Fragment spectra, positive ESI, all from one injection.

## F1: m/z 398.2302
62.060 237 [C2H8NO+], 81.070 116 [C6H9+], 85.029 177 [C4H5O2+], 95.086 88 [C7H11+], 98.096 90 [C6H12N+], 109.101 122 [C8H13+], 216.198 69, 226.217 96 [C14H28NO+ (C3H9O6P lost)],
257.211 999 [C15H29O3+ (C2H8NO4P lost)], 380.305 141
Call: Fragments are those of a lysophosphatidylethanolamine. Mass fits LPE 12:0, C17H36NO7P, as [M+H]+. Branching and the place of the chain on the backbone are not determined. Observed at 5.0 min.

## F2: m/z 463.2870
95.086 277 [C7H11+], 105.070 201 [C8H9+], 107.086 191 [C8H11+], 145.101 232 [C11H13+], 147.117 189 [C11H15+], 159.117 200 [C12H15+], 213.164 209 [C16H21+], 365.321 392 [C27H41+ (H2O4S lost)],
383.330 330 [C27H43O+ (SO3 lost)], 463.287 999 [C27H43O4S+ precursor]
Call: C27H43O4S+; most likely C27H46O6S as [M+H-2H2O]+. No structure assigned. Likely class: Steroids and steroid derivatives. (p = 0.90). Observed at 5.2 min.

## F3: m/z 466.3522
143.086 149 [C11H11+], 145.101 192 [C11H13+], 225.164 133 [C17H21+], 251.180 142 [C19H23+], 287.200 250, 313.216 281, 377.284 309 [C27H37O+ (H11NO4 lost)], 395.294 999 [C27H39O2+ (H9NO3 lost)],
413.305 357 [C27H41O3+ (2 H2O + NH3 lost)], 431.314 158
Call: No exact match. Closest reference: trihydroxycholestanoic acid, CC(CCCC(C)C1CCC2C3C(O)CC4CC(O)CCC4(C)C3CC(O)C12C)C(=O)O ([M+NH4]+ 468.3684), shifted by -2.0157 (-H2). That gives C27H44O5 ([M+NH4]+). The formula is firmer than the structure. Observed at 5.5 min.

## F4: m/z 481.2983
81.070 233 [C6H9+], 95.085 204 [C7H11+], 107.085 198 [C8H11+], 109.101 241 [C8H13+], 159.117 228 [C12H15+], 213.163 187 [C16H21+], 365.320 524, 383.331 588 [C27H43O+ (H2O4S lost)],
401.340 229, 463.287 999 [C27H43O4S+ (H2O lost)]
Call: C27H45O5S+; most likely C27H48O7S as [M+H-2H2O]+. No structure assigned. Likely class: Steroids and steroid derivatives. (p = 0.95). Observed at 5.2 min.
Chance of each structure for C27H48O7S [M+H-2H2O]+: 0.10 CC(CCCC(C)C1CCC2C3C(O)CC4CC(O)CCC4(C)C3CC(O)C12C)COS(=O)(=O)O (in silico); 0.90 other

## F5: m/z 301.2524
81.070 183 [C6H9+], 95.085 289 [C7H11+], 121.101 168 [C9H13+ (C12H20O lost)], 135.117 249 [C10H15+ (C11H18O lost)], 149.133 158 [C11H17+ (C10H16O lost)], 173.132 215 [C13H17+ (C8H16O lost)], 175.148 225 [C13H19+ (C8H14O lost)], 187.148 276 [C14H19+ (C7H14O lost)],
283.242 965 [C21H31+ (H2O lost)], 301.252 999 [C21H33O+ precursor]
Call: Ion formula C21H33O+; adduct and structure open. (p = 1.00). Observed at 5.1 min.

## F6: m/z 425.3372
81.070 47 [C6H9+], 84.081 999 [C5H10N+], 95.085 48 [C7H11+], 109.101 32, 129.102 23, 130.086 332 [C6H12NO2+], 147.113 525 [C6H15N2O2+], 279.232 229 [C18H31O2+ (C6H14N2O2 lost)],
362.307 49, 425.339 370 [C24H45N2O4+ precursor]
Call: C24H45N2O4+; most likely C24H44N2O4 as [M+H]+. No structure assigned. (p = 0.97). Observed at 5.4 min.

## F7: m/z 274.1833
69.070 593 [C5H9+], 81.070 408 [C6H9+ (C8H19NO2S lost)], 95.085 530 [C7H11+ (C7H17NO2S lost)], 137.132 289 [C10H17+ (C4H11NO2S lost)], 145.032 449 [C6H9O2S+ (C8H19N lost)], 161.132 390 [C12H17+ (C2H11NO2S lost)], 169.104 999 [C10H17S+ (C4H11NO2 lost)], 211.115 364 [C12H19OS+ (C2H9NO lost)],
229.126 883 [C12H21O2S+ (C2H7N lost)], 257.157 677 [C14H25O2S+ (NH3 lost)]
Call: Ion formula C14H28NO2S+; adduct and structure open. (p = 0.93). Observed at 4.5 min.

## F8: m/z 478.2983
77.963 31, 83.875 31, 144.988 33, 380.330 999 [C27H42N+ (H2O4S lost)], 398.342 432 [C27H44NO+ (SO3 lost)], 478.297 604 [C27H44NO4S+ precursor]
Call: Ion formula C27H44NO4S+; adduct and structure open. (p = 0.92). Observed at 5.0 min.

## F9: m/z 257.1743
81.070 246 [C6H9+ (C8H16O4 lost)], 105.070 167 [C8H9+ (C6H16O4 lost)], 121.101 139 [C9H13+ (C5H12O4 lost)], 123.117 183 [C9H15+ (C5H10O4 lost)], 147.117 957 [C11H15+ (C3H10O4 lost)], 157.101 192 [C12H13+ (C2H12O4 lost)], 165.127 423 [C11H17O+ (C3H8O3 lost)], 175.112 276 [C12H15O+ (C2H10O3 lost)],
193.122 196 [C12H17O2+ (C2H8O2 lost)], 229.143 999 [C12H21O4+ (C2H4 lost)]
Call: C14H25O4+; most likely C14H24O4 as [M+H]+. No structure assigned. (p = 0.91). Observed at 5.4 min.
Chance of each structure for C14H24O4 [M+H]+: 0.16 dimethyl (E)-dodec-2-enedioate, COC(=O)C=CCCCCCCCCC(=O)OC; 0.05 dimethyl (E)-5,6-dimethyldec-5-enedioate, COC(=O)CCCC(C)=C(C)CCCC(=O)OC; 0.03 dimethyl 6-methylideneundecanedioate, C=C(CCCCC(=O)OC)CCCCC(=O)OC; 0.76 other

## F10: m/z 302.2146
67.055 187 [C5H7+], 69.070 196 [C5H9+], 81.070 425 [C6H9+], 83.086 210 [C6H11+], 95.085 497 [C7H11+], 109.101 455 [C8H13+ (C8H19NO2S lost)], 133.101 234 [C10H13+ (C6H19NO2S lost)], 165.164 999 [C12H21+ (C4H11NO2S lost)],
189.164 656 [C14H21+ (C2H11NO2S lost)], 207.174 327 [C14H23O+ (C2H9NOS lost)]
Call: Best ion formula, uncertain: C16H32NO2S+. (p = 0.81). Observed at 5.2 min.

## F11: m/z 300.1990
69.070 156 [C5H9+], 79.054 266 [C6H7+], 81.070 258 [C6H9+], 93.070 434 [C7H9+], 95.085 184 [C7H11+], 107.085 303 [C8H11+ (C8H19NO2S lost)], 121.101 266 [C9H13+ (C7H17NO2S lost)], 161.132 145 [C12H17+ (C4H13NO2S lost)],
163.148 999 [C12H19+ (C4H11NO2S lost)], 283.172 293 [C16H27O2S+ (NH3 lost)]
Call: Ion formula C16H30NO2S+; adduct and structure open. (p = 0.93). Observed at 4.9 min.

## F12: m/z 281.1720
67.055 57 [C5H7+], 69.070 57 [C5H9+], 81.070 95 [C6H9+], 83.086 57 [C6H11+ (C8H15NaO4 lost)], 95.085 86 [C7H11+ (C7H15NaO4 lost)], 109.101 50 [C8H13+ (C6H13NaO4 lost)], 121.101 60 [C9H13+ (C5H13NaO4 lost)], 133.065 106 [C9H9O+ (C5H17NaO3 lost)],
217.195 48, 281.172 999 [C14H26NaO4+ precursor]
Call: Ion formula C14H26NaO4+; adduct and structure open. This ion alone may not settle the call. (p = 0.98). Observed at 5.7 min.

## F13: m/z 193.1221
91.054 206 [C7H7+ (C5H10O2 lost)], 97.065 139 [C6H9O+ (C6H8O lost)], 105.070 219 [C8H9+ (C4H8O2 lost)], 119.085 225 [C9H11+ (C3H6O2 lost)], 133.101 275 [C10H13+ (C2H4O2 lost)], 147.117 999 [C11H15+ (CH2O2 lost)], 149.096 134 [C10H13O+ (C2H4O lost)], 157.101 470 [C12H13+ (2 H2O lost)],
175.112 759 [C12H15O+ (H2O lost)], 193.122 796 [C12H17O2+ precursor]
Call: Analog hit: 5-(6-Methyl-6-hydroxyheptyl)furan-2(5H)-one | CC(C)(O)CCCCCC1C=CC(=O)O1 | [M+H-H2O]+ | delta -2.0157 | -H2. That gives C12H17O2+. The formula is firmer than the structure. Possibly an in-source product of F9. Observed at 5.5 min.

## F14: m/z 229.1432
81.070 245 [C6H9+ (C6H12O4 lost)], 105.070 169 [C8H9+ (C4H12O4 lost)], 119.085 189 [C9H11+ (C3H10O4 lost)], 121.101 136 [C9H13+ (C3H8O4 lost)], 123.117 239 [C9H15+ (C3H6O4 lost)], 147.117 999 [C11H15+ (CH6O4 lost)], 157.101 207 [C12H13+ (H8O4 lost)], 165.127 414 [C11H17O+ (CH2O2 + H2O lost)],
175.112 242 [C12H15O+ (3 H2O lost)], 229.143 717 [C12H21O4+ precursor]
Call: C12H20O4, seen as [M+H]+: FA 12:2;O2. May be an in-source fragment of F9. Observed at 5.4 min.

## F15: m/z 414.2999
76.039 999 [C2H6NO2+], 121.101 346 [C9H13+], 147.117 344 [C11H15+], 158.081 457 [C7H12NO3+], 201.163 458 [C15H21+], 215.179 509 [C16H23+ (C10H17NO3 lost)], 253.195 359 [C19H25+ (C7H15NO3 lost)], 321.258 697 [C24H33+ (C2H7NO3 lost)],
339.268 917 [C24H35O+ (C2H5NO2 lost)], 414.300 867 [C26H40NO3+ precursor]
Call: Ion formula C26H40NO3+; adduct and structure open. (p = 1.00). Observed at 4.8 min.

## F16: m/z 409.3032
81.070 49 [C6H9+], 95.086 47 [C7H11+], 109.101 26, 121.101 30, 137.068 999 [C5H10N2NaO+], 175.111 29, 329.246 167, 391.295 113,
392.277 88 [C21H39NNaO4+ (NH3 lost)], 409.304 919 [C21H42N2NaO4+ precursor]
Call: C21H42N2NaO4+; most likely C21H42N2O4 as [M+Na]+. No structure assigned. (p = 0.96). Observed at 5.5 min.

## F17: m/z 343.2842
67.055 325 [C5H7+], 81.070 590 [C6H9+], 95.085 688 [C7H11+], 109.101 474 [C8H13+], 121.101 274 [C9H13+], 123.117 226 [C9H15+], 135.117 297 [C10H15+], 161.132 224,
261.221 349 [C18H29O+ (C2H10O3 lost)], 279.232 999 [C18H31O2+ (C2H8O2 lost)]
Call: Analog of FA 18:1;O2; mass difference +28.0313, +C2H4. Formula C20H38O4, [M+H]+. Treat the relationship as a lead only. Observed at 5.4 min.

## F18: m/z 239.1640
81.034 999 [C5H5O+ (C9H18O2 lost)], 81.070 400 [C6H9+ (C8H14O3 lost)], 83.086 561 [C6H11+ (C8H12O3 lost)], 91.054 280 [C7H7+ (C7H16O3 lost)], 95.049 424 [C6H7O+ (C8H16O2 lost)], 95.085 303 [C7H11+ (C7H12O3 lost)], 109.101 271 [C8H13+ (C6H10O3 lost)], 119.085 304 [C9H11+ (C5H12O3 lost)],
157.102 279 [C12H13+ (C2H10O3 lost)], 193.122 783 [C12H17O2+ (C2H6O lost)]
Call: C14H23O3+; most likely C14H22O3 as [M+H]+. No structure assigned. (p = 0.97). Observed at 5.3 min.
Chance of each structure for C14H22O3 [M+H]+: 0.13 CCOC(=O)CCCCCCCc1ccco1 (in silico); 0.03 ethyl 7-(2-oxocyclopent-3-en-1-yl)heptanoate, CCOC(=O)CCCCCCC1CC=CC1=O; 0.84 other

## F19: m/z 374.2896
60.045 999 [C2H6NO+], 109.101 59 [C8H13+], 142.123 63 [C8H16NO+], 155.106 62 [C9H15O2+], 160.133 147 [C8H18NO2+], 173.117 149 [C9H17O3+], 193.122 30, 201.148 149 [C11H21O3+ (C9H19NO2 lost)],
239.164 35, 374.290 154 [C20H40NO5+ precursor]
Call: Ion formula C20H40NO5+; adduct and structure open. (p = 0.94). Observed at 4.6 min.

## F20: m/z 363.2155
131.085 253 [C10H11+], 133.064 241 [C9H9O+], 145.101 253 [C11H13+], 147.117 279 [C11H15+], 169.101 250 [C13H13+ (C8H18O5 lost)], 187.148 375 [C14H19+ (C7H12O5 lost)], 211.148 364 [C16H19+ (C5H12O5 lost)], 225.164 254 [C17H21+ (C4H10O5 lost)],
253.194 237 [C19H25+ (C2H6O5 lost)], 363.214 999 [C21H31O5+ precursor]
Call: Ion formula C21H31O5+; adduct and structure open. (p = 1.00). Observed at 5.1 min.

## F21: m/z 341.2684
67.055 527 [C5H7+], 81.070 649 [C6H9+], 93.070 667 [C7H9+], 95.085 685 [C7H11+], 107.085 517 [C8H11+], 109.101 418 [C8H13+], 121.101 999 [C9H13+], 135.117 694 [C10H15+],
259.205 356 [C18H27O+ (C2H10O3 lost)], 277.216 796 [C18H29O2+ (C2H8O2 lost)]
Call: Ion formula C20H37O4+; adduct and structure open. May be an in-source fragment. (p = 1.00). Observed at 5.2 min.

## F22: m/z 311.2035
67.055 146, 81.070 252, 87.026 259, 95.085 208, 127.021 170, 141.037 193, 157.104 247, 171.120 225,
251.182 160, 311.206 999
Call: Not annotated. Observed at 5.4 min.

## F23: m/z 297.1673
67.055 173 [C5H7+], 81.070 270 [C6H9+], 95.086 519 [C7H11+], 109.101 166 [C8H13+ (C6H13NaO5 lost)], 119.086 109 [C9H11+ (C5H15NaO5 lost)], 121.101 116 [C9H13+ (C5H13NaO5 lost)], 123.116 118 [C9H15+ (C5H11NaO5 lost)], 145.101 126 [C11H13+ (C3H13NaO5 lost)],
159.116 95 [C12H15+ (C2H11NaO5 lost)], 297.167 999 [C14H26NaO5+ precursor]
Call: Ion formula C14H26NaO5+; adduct and structure open. This ion alone may not settle the call. (p = 0.95). Observed at 4.7 min.

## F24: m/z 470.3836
87.044 96 [C4H7O2+], 109.101 136 [C8H13+], 145.101 98 [C11H13+], 179.034 197, 253.196 96 [C19H25+], 356.194 142, 363.303 125, 381.316 999 [C27H41O+ (H11NO4 lost)],
399.324 535 [C27H43O2+ (H9NO3 lost)], 417.335 239 [C27H45O3+ (2 H2O + NH3 lost)]
Call: C27H52NO5+; most likely C27H48O5 as [M+NH4]+. No structure assigned. (p = 0.93). Observed at 5.1 min.
Chance of each structure for C27H48O5 [M+NH4]+: 0.14 5beta-Bufol, CC(CCCC(C)(O)CO)C1CCC2C3C(O)CC4CC(O)CCC4(C)C3CC(O)C12C; 0.08 5b-Cholestane-3a,7a,12a,24,25-pentol, CC(CCC(O)C(C)(C)O)C1CCC2C3C(O)CC4CC(O)CCC4(C)C3CC(O)C12C; 0.05 5b-Cholestane-3a,7a,12a,23R,25-pentol, CC(CC(O)CC(C)(C)O)C1CCC2C3C(O)CC4CC(O)CCC4(C)C3CC(O)C12C; 0.04 5beta-cholestane-3alpha,7alpha,12alpha,24,26-pentol, CC(CO)C(O)CCC(C)C1CCC2C3C(O)CC4CC(O)CCC4(C)C3CC(O)C12C; 0.69 other

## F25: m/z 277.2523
67.055 564 [C5H7+], 81.070 999 [C6H9+ (C13H24O lost)], 93.070 404 [C7H9+ (C12H24O lost)], 95.085 846 [C7H11+ (C12H22O lost)], 107.085 359 [C8H11+ (C11H22O lost)], 109.101 399 [C8H13+ (C11H20O lost)], 121.101 739 [C9H13+ (C10H20O lost)], 135.117 452 [C10H15+ (C9H18O lost)],
259.242 543 [C19H31+ (H2O lost)], 277.252 585 [C19H33O+ precursor]
Call: Ion formula C19H33O+; adduct and structure open. (p = 1.00). Observed at 5.0 min.
Chance of each structure: 0.12 CCCCCC(O)C=CC=CCCCCCCCC(C)=O as [M+H-H2O]+ (in silico); 0.03 5alpha-Androstan-3beta-ol, CC12CCCC1C1CCC3CC(O)CCC3(C)C1CC2 as [M+H]+; 0.85 other

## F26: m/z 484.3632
95.086 78 [C7H11+], 114.874 76, 121.102 82 [C9H13+], 135.841 68, 145.101 104 [C11H13+], 253.197 77, 364.059 78, 413.305 999 [C27H41O3+ (H9NO3 lost)],
431.316 268 [C27H43O4+ (2 H2O + NH3 lost)], 439.036 91
Call: [M+NH4]+ of C27H46O6: CC(CCCC(CO)C(=O)O)C1CCC2C3C(O)CC4CC(O)CCC4(C)C3CC(O)C12C, or an isomer much like it. Likely class: Steroids and steroid derivatives. (p = 0.91). Observed at 5.1 min.
Chance of each structure for C27H46O6 [M+NH4]+: 0.24 CC(CCC(O)C(C)C(=O)O)C1CCC2C3C(O)CC4CC(O)CCC4(C)C3CC(O)C12C; 0.13 CC(CCCC(CO)C(=O)O)C1CCC2C3C(O)CC4CC(O)CCC4(C)C3CC(O)C12C; 0.04 CC(CC(O)CC(C)C1CCC2C3C(O)CC4CC(O)CCC4(C)C3CC(O)C12C)C(=O)O; 0.03 CC(CCCC(C)C1CCC2C3C(O)CC4CC(O)C(O)CC4(C)C3CC(O)C12C)C(=O)O; 0.56 other

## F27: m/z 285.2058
57.034 280 [C3H5O+], 57.070 999 [C4H9+], 69.070 251 [C5H9+], 71.086 776 [C5H11+], 81.070 355 [C6H9+], 85.101 403 [C6H13+], 95.085 504 [C7H11+ (C9H18O4 lost)], 109.101 258 [C8H13+ (C8H16O4 lost)],
147.117 374 [C11H15+ (C5H14O4 lost)], 193.122 278
Call: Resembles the [M+H-H2O]+ spectrum of MG 12:0 (m/z 257.2111); the precursor differs by +CO. Ion formula C16H29O4+. The formula is firmer than the structure. Observed at 5.6 min.

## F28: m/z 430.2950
76.039 376 [C2H6NO2+], 158.081 275 [C7H12NO3+ (*C(C)CCC(=O)NCC(=O)O)], 199.148 176 [C15H19+], 209.132 346 [C16H17+], 213.163 316 [C16H21+], 227.144 268 [C16H19O+], 319.242 471 [C24H31+ (C2H9NO4 lost)], 337.252 844 [C24H33O+ (C2H7NO3 lost)],
412.284 999 [C26H38NO3+ (H2O lost)], 430.292 215 [C26H40NO4+ precursor]
Call: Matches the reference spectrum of glycocholic acid. Formula C26H43NO6, ion [M+H-2H2O]+, structure CC(CCC(=O)NCC(=O)O)C1CCC2C3C(O)CC4CC(O)CCC4(C)C3CC(O)C12C. Observed at 4.5 min.

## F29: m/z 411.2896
105.070 149 [C8H9+], 107.086 249 [C8H11+], 145.102 225 [C11H13+], 157.101 155 [C12H13+], 159.117 172 [C12H15+], 199.148 125 [C15H19+], 299.200 149 [C20H27O2+ (C7H12O lost)], 393.229 186,
393.279 407 [C27H37O2+ (H2O lost)], 411.290 999 [C27H39O3+ precursor]
Call: Ion formula C27H39O3+; adduct and structure open. (p = 0.97). Observed at 4.7 min.

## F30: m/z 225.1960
55.055 14, 61.040 40, 81.034 28 [C5H5O+ (C8H20N2 lost)], 81.070 14, 83.086 77 [C6H11+ (*C1CCCCC1)], 100.112 539 [C6H14N+ (*NC1CCCCC1)], 119.085 14, 143.118 110 [C7H15N2O+ (*NC(=O)NC1CCCCC1)],
197.133 16, 225.196 999 [C13H25N2O+ precursor]
Call: [M+H]+ of C13H24N2O: Dicyclohexylurea, O=C(NC1CCCCC1)NC1CCCCC1. (p = 0.96). Observed at 4.9 min.
Chance of each structure for C13H24N2O [M+H]+: 0.96 Dicyclohexylurea, O=C(NC1CCCCC1)NC1CCCCC1; 0.04 other

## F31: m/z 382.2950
81.070 123 [C6H9+], 93.070 100 [C7H9+], 95.086 91 [C7H11+], 99.080 87 [C6H11O+], 107.086 108 [C8H11+], 276.232 246 [C18H30NO+ (C4H10O3 lost)], 277.216 135 [C18H29O2+ (C4H11NO2 lost)], 305.249 126,
322.274 999 [C20H36NO2+ (C2H4O2 lost)], 364.281 165
Call: Ion formula C22H40NO4+; adduct and structure open. (p = 0.99). Observed at 5.1 min.

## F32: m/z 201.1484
67.055 564 [C5H7+ (C6H14O3 lost)], 81.070 74 [C6H9+ (C5H12O3 lost)], 83.086 60 [C6H11+ (C5H10O3 lost)], 95.085 79 [C7H11+ (C4H10O3 lost)], 109.101 999 [C8H13+ (C3H8O3 lost)], 119.085 89 [C9H11+ (C2H10O3 lost)], 145.101 67, 155.106 88 [C9H15O2+ (C2H6O lost)],
159.117 51, 173.117 241 [C9H17O3+ (C2H4 lost)]
Call: C11H21O3+; most likely C11H20O3 as [M+H]+. No structure assigned. (p = 0.98). Observed at 5.4 min.
Chance of each structure for C11H20O3 [M+H]+: 0.10 Ethyl 9-oxononanoate, CCOC(=O)CCCCCCCC=O; 0.90 other

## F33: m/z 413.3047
95.085 117 [C7H11+], 97.101 133, 159.117 134 [C12H15+], 197.132 176 [C15H17+], 211.148 99 [C16H19+], 253.195 150 [C19H25+ (C8H16O3 lost)], 269.189 107, 377.282 100,
395.294 803 [C27H39O2+ (H2O lost)], 413.307 999 [C27H41O3+ precursor]
Call: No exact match. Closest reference: trihydroxycholestanoic acid, CC(CCCC(C)C1CCC2C3C(O)CC4CC(O)CCC4(C)C3CC(O)C12C)C(=O)O ([M+H-2H2O]+ 415.3207), shifted by -2.0157 (-H2). That gives C27H41O3+. The link is tentative. Observed at 5.5 min.

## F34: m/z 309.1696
81.070 361 [C6H9+], 91.054 344 [C7H7+], 105.070 402 [C8H9+], 119.085 999 [C9H11+ (C8H14O5 lost)], 133.101 373 [C10H13+ (C7H12O5 lost)], 159.117 303 [C12H15+ (C5H10O5 lost)], 161.132 914 [C12H17+ (C5H8O5 lost)], 175.148 553 [C13H19+ (C4H6O5 lost)],
185.132 831 [C14H17+ (C3H8O5 lost)], 203.143 704 [C14H19O+ (C3H6O4 lost)]
Call: Ion formula C17H25O5+; adduct and structure open. (p = 0.99). Observed at 5.7 min.

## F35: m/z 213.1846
69.070 503 [C5H9+ (C8H16O2 lost)], 81.070 219 [C6H9+ (C7H16O2 lost)], 83.086 741 [C6H11+ (C7H14O2 lost)], 93.070 322 [C7H9+ (C6H16O2 lost)], 97.065 184 [C6H9O+ (C7H16O lost)], 107.085 326 [C8H11+ (C5H14O2 lost)], 111.080 193 [C7H11O+ (C6H14O lost)], 121.101 231,
149.132 999 [C11H17+ (C2H8O2 lost)], 167.143 818 [C11H19O+ (C2H6O lost)]
Call: Ion formula C13H25O2+; adduct and structure open. (p = 1.00). Observed at 5.7 min.

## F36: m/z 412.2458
57.070 60 [C4H9+], 62.060 148 [C2H8NO+], 69.070 43 [C5H9+], 95.085 62 [C7H11+], 97.101 51 [C7H13+], 109.101 53 [C8H13+], 112.112 114 [C7H14N+], 225.196 68,
240.231 74, 271.227 999 [C16H31O3+ (C2H8NO4P lost)]
Call: LPE 13:0, C18H38NO7P, [M+H]+; lysophosphatidylethanolamine by its class-specific fragments. Observed at 5.2 min.

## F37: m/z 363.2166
105.070 347 [C8H9+], 131.085 437 [C10H11+], 145.101 281 [C11H13+], 147.117 275 [C11H15+], 169.101 422 [C13H13+ (C8H18O5 lost)], 185.081 418 [C9H13O4+ (C12H18O lost)], 187.148 700 [C14H19+ (C7H12O5 lost)], 211.148 508 [C16H19+ (C5H12O5 lost)],
225.163 283 [C17H21+ (C4H10O5 lost)], 363.215 999 [C21H31O5+ precursor]
Call: Ion formula C21H31O5+; adduct and structure open. (p = 1.00). Observed at 4.7 min.

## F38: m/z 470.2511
57.034 45 [C3H5O+], 57.070 140 [C4H9+], 71.086 143 [C5H11+], 81.070 50 [C6H9+], 85.101 90 [C6H13+], 88.039 45 [C3H6NO2+], 95.086 113 [C7H11+], 109.101 68 [C8H13+],
211.206 57 [C14H27O+], 285.242 999 [C17H33O3+ (C3H8NO6P lost)]
Call: Ion formula C20H41NO9P+; adduct and structure open. (p = 1.00). Observed at 5.4 min.

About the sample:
Source given for the study: environmental samples
MS platform: Q Exactive
This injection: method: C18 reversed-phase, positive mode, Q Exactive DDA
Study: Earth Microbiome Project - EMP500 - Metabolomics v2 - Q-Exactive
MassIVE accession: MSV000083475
